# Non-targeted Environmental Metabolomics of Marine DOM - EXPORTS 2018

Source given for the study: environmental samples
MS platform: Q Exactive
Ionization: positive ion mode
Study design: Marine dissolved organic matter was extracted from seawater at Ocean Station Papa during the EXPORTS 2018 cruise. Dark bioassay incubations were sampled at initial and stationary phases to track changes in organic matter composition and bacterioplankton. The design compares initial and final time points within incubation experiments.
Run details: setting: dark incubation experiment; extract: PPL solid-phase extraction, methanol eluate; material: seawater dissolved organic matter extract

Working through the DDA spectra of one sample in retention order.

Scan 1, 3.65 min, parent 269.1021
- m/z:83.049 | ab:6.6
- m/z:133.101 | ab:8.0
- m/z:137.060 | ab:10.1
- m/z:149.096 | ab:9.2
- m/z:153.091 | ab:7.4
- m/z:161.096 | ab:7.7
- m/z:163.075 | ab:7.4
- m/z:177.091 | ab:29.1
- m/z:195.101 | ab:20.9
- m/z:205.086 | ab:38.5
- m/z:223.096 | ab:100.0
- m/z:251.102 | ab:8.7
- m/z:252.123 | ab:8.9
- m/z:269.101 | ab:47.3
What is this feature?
Ion C13H17O6+, likely [M+H]+ of C13H16O6; structure open. Confidence 0.88.
Annotated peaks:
83.049 C5H7O+
133.101 C10H13+
137.060 C8H9O2+
149.096 C10H13O+
153.091 C9H13O2+
161.096 C11H13O+
163.075 C10H11O2+
177.091 C11H13O2+
195.101 C11H15O3+
205.086 C12H13O3+
223.096 C12H15O4+
269.101 precursor

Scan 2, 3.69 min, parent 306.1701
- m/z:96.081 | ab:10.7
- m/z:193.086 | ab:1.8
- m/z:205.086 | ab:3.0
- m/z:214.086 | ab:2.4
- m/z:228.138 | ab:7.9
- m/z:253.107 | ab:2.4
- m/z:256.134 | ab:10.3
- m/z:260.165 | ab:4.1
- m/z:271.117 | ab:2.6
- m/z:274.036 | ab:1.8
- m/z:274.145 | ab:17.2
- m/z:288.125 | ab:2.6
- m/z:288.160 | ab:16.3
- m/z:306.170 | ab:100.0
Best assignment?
Ion C17H24NO4+, likely [M+H]+ of C17H23NO4; structure open. Confidence 0.87.
Annotated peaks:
96.081 C6H10N+
193.086 C11H13O3+
205.086 C12H13O3+
228.138 C15H18NO+
256.134 C16H18NO2+
260.165 C16H22NO2+
274.145 C16H20NO3+
288.160 C17H22NO3+
306.170 precursor

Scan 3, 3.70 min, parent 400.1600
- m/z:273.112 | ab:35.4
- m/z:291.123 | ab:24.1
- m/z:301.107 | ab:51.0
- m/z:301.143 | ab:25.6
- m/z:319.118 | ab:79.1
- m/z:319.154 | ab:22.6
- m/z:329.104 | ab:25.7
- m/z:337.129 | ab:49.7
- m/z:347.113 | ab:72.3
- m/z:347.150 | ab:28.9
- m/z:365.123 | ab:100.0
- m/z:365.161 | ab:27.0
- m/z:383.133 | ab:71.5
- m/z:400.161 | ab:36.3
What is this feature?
The ion is C18H26NO9+. Confidence 1.00.
Annotated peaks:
273.112 C16H17O4+
291.123 C16H19O5+
301.107 C17H17O5+
319.118 C17H19O6+
337.129 C17H21O7+
347.113 C18H19O7+
365.123 C18H21O8+
383.133 C18H23O9+
400.161 precursor

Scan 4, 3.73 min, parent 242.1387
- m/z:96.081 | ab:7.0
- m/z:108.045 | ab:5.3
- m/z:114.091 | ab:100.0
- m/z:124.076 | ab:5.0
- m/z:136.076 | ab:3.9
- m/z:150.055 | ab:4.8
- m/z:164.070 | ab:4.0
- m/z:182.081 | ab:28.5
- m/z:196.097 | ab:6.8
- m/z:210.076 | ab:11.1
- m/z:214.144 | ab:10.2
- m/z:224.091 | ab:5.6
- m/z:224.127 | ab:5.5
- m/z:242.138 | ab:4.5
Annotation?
The ion is C12H20NO4+. Confidence 1.00.
Annotated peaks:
96.081 C6H10N+
108.045 C6H6NO+
114.091 C6H12NO+
124.076 C7H10NO+
182.081 C9H12NO3+
196.097 C10H14NO3+
214.144 C11H20NO3+
224.127 C12H18NO3+
242.138 precursor

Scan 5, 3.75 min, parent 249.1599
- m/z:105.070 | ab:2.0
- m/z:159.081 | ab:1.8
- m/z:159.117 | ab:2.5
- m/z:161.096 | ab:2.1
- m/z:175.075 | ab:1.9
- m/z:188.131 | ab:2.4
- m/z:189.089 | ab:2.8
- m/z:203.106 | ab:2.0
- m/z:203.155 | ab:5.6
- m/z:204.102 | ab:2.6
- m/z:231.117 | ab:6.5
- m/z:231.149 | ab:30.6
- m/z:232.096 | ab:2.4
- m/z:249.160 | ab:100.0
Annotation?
Ion C14H21N2O2+, likely [M+H]+ of C14H20N2O2; structure open. Confidence 0.80.
Annotated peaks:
105.070 C8H9+
159.081 C11H11O+
159.117 C12H15+
161.096 C11H13O+
175.075 C11H11O2+
203.106 C13H15O2+
203.155 C13H19N2+
204.102 C12H14NO2+
231.149 C14H19N2O+
249.160 precursor

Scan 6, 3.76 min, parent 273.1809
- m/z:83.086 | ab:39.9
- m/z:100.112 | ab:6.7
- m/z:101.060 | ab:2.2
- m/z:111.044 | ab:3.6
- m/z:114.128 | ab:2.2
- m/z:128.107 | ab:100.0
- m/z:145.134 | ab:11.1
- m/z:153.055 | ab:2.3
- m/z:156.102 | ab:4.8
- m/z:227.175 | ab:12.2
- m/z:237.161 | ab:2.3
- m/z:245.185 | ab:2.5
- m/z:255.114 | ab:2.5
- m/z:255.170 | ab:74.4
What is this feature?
Ion C13H25N2O4+, likely [M+H]+ of C13H24N2O4; structure open. Confidence 0.90.
Annotated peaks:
83.086 C6H11+
100.112 C6H14N+
128.107 C7H14NO+
145.134 C7H17N2O+
156.102 C8H14NO2+
227.175 C12H23N2O2+
255.170 C13H23N2O3+

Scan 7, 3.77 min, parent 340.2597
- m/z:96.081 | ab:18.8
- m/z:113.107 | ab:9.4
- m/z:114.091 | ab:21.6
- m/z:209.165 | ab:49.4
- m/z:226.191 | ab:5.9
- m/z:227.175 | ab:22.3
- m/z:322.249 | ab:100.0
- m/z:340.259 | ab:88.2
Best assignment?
The ion is C18H34N3O3+. Confidence 0.99.
Annotated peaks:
96.081 C6H10N+
113.107 C6H13N2+
114.091 C6H12NO+
209.165 C12H21N2O+
226.191 C12H24N3O+
227.175 C12H23N2O2+
322.249 C18H32N3O2+
340.259 precursor

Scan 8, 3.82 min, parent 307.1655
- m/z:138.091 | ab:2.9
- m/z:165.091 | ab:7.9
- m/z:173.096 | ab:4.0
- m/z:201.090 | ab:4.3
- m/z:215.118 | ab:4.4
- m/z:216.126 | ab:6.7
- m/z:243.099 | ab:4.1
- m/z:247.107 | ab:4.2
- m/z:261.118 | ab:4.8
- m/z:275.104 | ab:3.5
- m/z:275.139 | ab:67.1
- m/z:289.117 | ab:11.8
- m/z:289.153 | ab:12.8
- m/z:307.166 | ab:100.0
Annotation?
The ion is C16H23N2O4+. Confidence 0.91.
Annotated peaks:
138.091 C8H12NO+
165.091 C10H13O2+
173.096 C12H13O+
201.090 C13H13O2+
215.118 C13H15N2O+
275.139 C15H19N2O3+
307.166 precursor

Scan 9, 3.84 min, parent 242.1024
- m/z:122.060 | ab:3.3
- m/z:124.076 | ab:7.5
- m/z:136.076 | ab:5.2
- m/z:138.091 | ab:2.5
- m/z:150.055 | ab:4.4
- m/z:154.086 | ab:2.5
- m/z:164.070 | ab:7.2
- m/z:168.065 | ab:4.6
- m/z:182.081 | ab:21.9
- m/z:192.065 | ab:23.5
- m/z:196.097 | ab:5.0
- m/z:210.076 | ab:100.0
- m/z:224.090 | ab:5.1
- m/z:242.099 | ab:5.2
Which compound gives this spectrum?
Ion C11H16NO5+, likely [M+H]+ of C11H15NO5; structure open. Confidence 0.89.
Annotated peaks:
124.076 C7H10NO+
136.076 C8H10NO+
150.055 C8H8NO2+
164.070 C9H10NO2+
168.065 C8H10NO3+
182.081 C9H12NO3+
192.065 C10H10NO3+
196.097 C10H14NO3+
210.076 C10H12NO4+

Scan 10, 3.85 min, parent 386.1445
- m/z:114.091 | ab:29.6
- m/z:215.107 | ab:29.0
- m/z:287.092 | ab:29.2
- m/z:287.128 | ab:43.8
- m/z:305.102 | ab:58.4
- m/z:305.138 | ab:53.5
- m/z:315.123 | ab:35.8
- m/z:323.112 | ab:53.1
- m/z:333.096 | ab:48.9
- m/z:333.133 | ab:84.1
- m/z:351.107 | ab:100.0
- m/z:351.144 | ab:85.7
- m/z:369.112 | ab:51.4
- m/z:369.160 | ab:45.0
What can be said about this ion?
The ion is C17H24NO9+. Confidence 1.00.
Annotated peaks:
215.107 C14H15O2+
287.092 C16H15O5+
305.102 C16H17O6+
323.112 C16H19O7+
333.096 C17H17O7+
351.107 C17H19O8+

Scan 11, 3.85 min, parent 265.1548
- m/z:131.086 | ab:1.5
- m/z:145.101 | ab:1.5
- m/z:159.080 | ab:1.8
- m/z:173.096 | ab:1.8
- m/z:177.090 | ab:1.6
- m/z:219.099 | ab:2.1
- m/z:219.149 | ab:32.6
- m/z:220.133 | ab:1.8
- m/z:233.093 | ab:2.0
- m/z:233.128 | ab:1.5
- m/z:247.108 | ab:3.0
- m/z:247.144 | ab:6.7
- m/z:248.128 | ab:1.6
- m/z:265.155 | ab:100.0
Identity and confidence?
The ion is C14H21N2O3+. Confidence 0.99.
Annotated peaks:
131.086 C10H11+
145.101 C11H13+
159.080 C11H11O+
173.096 C12H13O+
177.090 C11H13O2+
219.149 C13H19N2O+
220.133 C13H18NO2+
233.128 C13H17N2O2+
247.144 C14H19N2O2+
248.128 C14H18NO3+
265.155 precursor

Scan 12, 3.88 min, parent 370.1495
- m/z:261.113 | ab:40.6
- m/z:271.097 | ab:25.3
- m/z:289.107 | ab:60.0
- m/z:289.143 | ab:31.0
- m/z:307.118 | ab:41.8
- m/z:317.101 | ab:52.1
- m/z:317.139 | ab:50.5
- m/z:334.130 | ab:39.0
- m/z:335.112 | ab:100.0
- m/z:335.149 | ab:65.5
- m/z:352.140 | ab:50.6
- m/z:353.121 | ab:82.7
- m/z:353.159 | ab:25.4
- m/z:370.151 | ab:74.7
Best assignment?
The ion is C17H24NO8+. Confidence 0.99.
Annotated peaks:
261.113 C15H17O4+
271.097 C16H15O4+
289.107 C16H17O5+
307.118 C16H19O6+
317.101 C17H17O6+
335.112 C17H19O7+
370.151 precursor
